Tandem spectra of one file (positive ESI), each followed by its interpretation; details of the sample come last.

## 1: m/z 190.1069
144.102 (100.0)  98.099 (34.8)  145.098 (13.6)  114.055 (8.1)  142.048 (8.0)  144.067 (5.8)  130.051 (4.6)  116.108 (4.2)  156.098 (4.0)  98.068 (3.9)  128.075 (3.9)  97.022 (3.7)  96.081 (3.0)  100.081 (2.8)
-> Ion formula C8H16NO4+; adduct and structure open. Class: Carboxylic acids and derivatives. Observed at 0.4 min.
Peak assignments: 144.102 C7H14NO2+ (loss of CH2O2); 142.048 C6H8NO3+ (loss of C2H8O); 130.051 C5H8NO3+ (loss of C3H8O); 114.055 C5H8NO2+ (loss of C3H8O2)

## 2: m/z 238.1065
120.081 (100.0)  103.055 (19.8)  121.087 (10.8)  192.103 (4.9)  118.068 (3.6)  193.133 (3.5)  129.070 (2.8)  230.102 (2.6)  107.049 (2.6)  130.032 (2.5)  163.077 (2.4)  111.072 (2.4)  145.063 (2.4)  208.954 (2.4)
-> [M+H]+ of C12H15NO4: N-lactoyl-phenylalanine, CC(O)C(=O)NC(Cc1ccccc1)C(=O)O. Class: Carboxylic acids and derivatives. Observed at 3.0 min.
Peak assignments: 192.103 C11H14NO2+ (loss of CH2O2); 120.081 C8H10N+ phenylalanine immonium; 103.055 C8H7+
Ranked candidates for C12H15NO4 [M+H]+: N-lactoyl-phenylalanine, CC(O)C(=O)NC(Cc1ccccc1)C(=O)O 90%; something else 10%

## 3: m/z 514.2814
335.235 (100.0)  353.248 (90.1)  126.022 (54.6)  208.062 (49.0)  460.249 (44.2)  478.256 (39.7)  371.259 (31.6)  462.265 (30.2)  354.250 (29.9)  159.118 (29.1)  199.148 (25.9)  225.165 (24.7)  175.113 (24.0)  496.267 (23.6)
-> Level 3: related to the [M+H]+ ion of taurohyocholic acid, CC(CCC(=O)NCCS(=O)(=O)O)C1CCC2C3C(O)C(O)C4CC(O)CCC4(C)C3CCC12C, with -H2 (-2.0157 Da). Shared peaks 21, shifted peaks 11. Likely C26H43NO7S, observed as [M+H]+. The link is tentative. Observed at 4.1 min.
Peak assignments: 460.249 C26H38NO4S+ (loss of 3 H2O); 335.235 C24H31O+; 199.148 C15H19+; 175.113 C9H19OS+; 159.118 C12H15+; 126.022 C2H8NO3S+

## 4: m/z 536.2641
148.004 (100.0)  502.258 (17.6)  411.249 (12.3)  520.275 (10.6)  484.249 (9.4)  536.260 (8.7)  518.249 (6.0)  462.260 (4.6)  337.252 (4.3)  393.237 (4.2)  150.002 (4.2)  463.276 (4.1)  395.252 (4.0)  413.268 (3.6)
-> Level 3: related to the [M+Na]+ ion of taurohyocholic acid, CC(CCC(=O)NCCS(=O)(=O)O)C1CCC2C3C(O)C(O)C4CC(O)CCC4(C)C3CCC12C, with -H2 (-2.0157 Da). (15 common, 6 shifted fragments) Formula C26H43NO7S, [M+Na]+. The link is tentative. Observed at 4.2 min.
Peak assignments: 536.260 C26H43NNaO7S+ precursor; 518.249 C26H41NNaO6S+ (loss of H2O); 395.252 C24H36NaO3+

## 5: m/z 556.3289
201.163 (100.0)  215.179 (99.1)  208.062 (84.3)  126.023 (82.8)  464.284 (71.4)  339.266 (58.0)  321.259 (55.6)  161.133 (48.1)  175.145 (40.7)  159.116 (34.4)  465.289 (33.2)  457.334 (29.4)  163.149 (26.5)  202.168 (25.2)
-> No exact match. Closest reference: Taurochenodeoxycholic acid, CC(CCC(=O)NCCS(=O)(=O)O)C1CCC2C3C(O)CC4CC(O)CCC4(C)C3CCC12C ([M+H]+ 500.3040), shifted by +56.0262 (+C3H4O). (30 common, 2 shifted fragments) So [M+H]+ of C29H49NO7S. The link is tentative. Observed at 5.0 min.
Peak assignments: 464.284 C26H42NO4S+ (loss of C3H8O3); 339.266 C24H35O+; 321.259 C21H37S+; 215.179 C16H23+; 201.163 C15H21+; 163.149 C12H19+; 161.133 C12H17+; 159.116 C12H15+; 126.023 C2H8NO3S+

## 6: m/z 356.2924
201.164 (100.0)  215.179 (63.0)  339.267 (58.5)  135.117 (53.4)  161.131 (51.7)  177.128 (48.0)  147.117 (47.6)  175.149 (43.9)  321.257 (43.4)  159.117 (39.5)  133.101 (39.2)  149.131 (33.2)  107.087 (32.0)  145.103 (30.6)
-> Ion formula C24H38NO+; adduct and structure open. Class: Steroids and steroid derivatives. Observed at 5.1 min.
Peak assignments: 339.267 C24H35O+ (loss of NH3); 321.257 C24H33+ (loss of H2O + NH3); 215.179 C16H23+; 201.164 C15H21+; 177.128 C12H17O+; 175.149 C13H19+; 161.131 C12H17+; 159.117 C12H15+; 149.131 C11H17+; 147.117 C11H15+; 135.117 C10H15+; 133.101 C10H13+; 107.087 C8H11+

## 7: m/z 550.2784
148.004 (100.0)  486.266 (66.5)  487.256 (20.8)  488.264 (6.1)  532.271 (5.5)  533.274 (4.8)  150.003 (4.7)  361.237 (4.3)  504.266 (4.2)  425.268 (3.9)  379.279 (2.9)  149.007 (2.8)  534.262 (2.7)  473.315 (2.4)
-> Level 3: related to the [M+Na]+ ion of Taurodeoxycholic acid, CC(CCC(=O)NCCS(=O)(=O)O)C1CCC2C3CCC4CC(O)CCC4(C)C3CC(O)C12C, with +CO (+27.9949 Da). 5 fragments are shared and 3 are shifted. That gives C27H45NO7S ([M+Na]+). The link is tentative. Observed at 5.3 min.
Peak assignments: 532.271 C27H43NNaO6S+ (loss of H2O); 486.266 C26H41NNaO4S+ (loss of CH2O2 + H2O)

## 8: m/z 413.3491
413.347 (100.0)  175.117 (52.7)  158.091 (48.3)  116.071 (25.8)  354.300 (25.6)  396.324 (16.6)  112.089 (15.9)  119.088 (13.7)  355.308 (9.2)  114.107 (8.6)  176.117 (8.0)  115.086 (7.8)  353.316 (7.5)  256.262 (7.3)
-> Tentative: C16:0 N-Acyl Arginine (C22H44N4O3, [M+H]+), CCCCCCCCCCCCCCCC(=O)NC(CCCN=C(N)N)C(=O)O, or a close isomer. Chain, branch and double-bond positions are not determined. Observed at 5.5 min.
Peak assignments: 413.347 C22H45N4O3+ precursor; 396.324 C22H42N3O3+ (loss of NH3); 355.308 C19H39N4O2+ (loss of C3H6O); 354.300 C21H40NO3+ (loss of CH5N3); 353.316 C21H41N2O2+ (loss of CH4N2O); 256.262 C16H34NO+; 176.117 C10H14N3+; 175.117 C6H15N4O2+; 158.091 C6H12N3O2+; 116.071 C5H10NO2+; 115.086 C5H11N2O+

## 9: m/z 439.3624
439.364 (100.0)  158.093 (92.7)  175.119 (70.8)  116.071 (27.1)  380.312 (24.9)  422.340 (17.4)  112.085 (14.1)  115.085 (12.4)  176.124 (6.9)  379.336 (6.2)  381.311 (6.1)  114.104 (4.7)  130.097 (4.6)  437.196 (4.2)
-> Likely formula C24H46N4O3 ([M+H]+, ion C24H47N4O3+). Class: Carboxylic acids and derivatives. Observed at 5.7 min.
Peak assignments: 439.364 C24H47N4O3+ precursor; 422.340 C24H44N3O3+ (loss of NH3); 381.311 C22H41N2O3+ (loss of C2H6N2); 380.312 C23H42NO3+ (loss of CH5N3); 175.119 C6H15N4O2+; 158.093 C6H12N3O2+; 130.097 C5H12N3O+; 116.071 C5H10NO2+; 115.085 C5H11N2O+

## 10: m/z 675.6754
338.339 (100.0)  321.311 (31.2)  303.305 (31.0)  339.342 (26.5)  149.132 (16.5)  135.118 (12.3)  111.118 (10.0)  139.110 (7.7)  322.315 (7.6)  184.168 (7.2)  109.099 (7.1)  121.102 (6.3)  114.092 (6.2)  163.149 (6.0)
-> Ion formula C44H87N2O2+; adduct and structure open. Observed at 8.3 min.
Peak assignments: 338.339 C22H44NO+; 303.305 C22H39+; 184.168 C11H22NO+; 163.149 C12H19+; 149.132 C11H17+; 139.110 C9H15O+; 135.118 C10H15+; 121.102 C9H13+; 114.092 C6H12NO+; 111.118 C8H15+

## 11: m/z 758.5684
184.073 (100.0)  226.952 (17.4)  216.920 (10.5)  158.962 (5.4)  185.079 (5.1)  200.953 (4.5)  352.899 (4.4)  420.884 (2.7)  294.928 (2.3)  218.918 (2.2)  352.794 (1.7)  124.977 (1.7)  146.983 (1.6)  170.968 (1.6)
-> PC 34:2, C42H80NO8P, [M+H]+; phosphatidylcholine by its class-specific fragments. Observed at 9.1 min.
Peak assignments: 185.079 C9H13O4+; 184.073 C5H15NO4P+

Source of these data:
Source given for the study: animalia
MS platform: maXis
Preparation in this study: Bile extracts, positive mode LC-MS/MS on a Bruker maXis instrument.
Material: bile
Method: positive mode LC-MS/MS, maXis
Title: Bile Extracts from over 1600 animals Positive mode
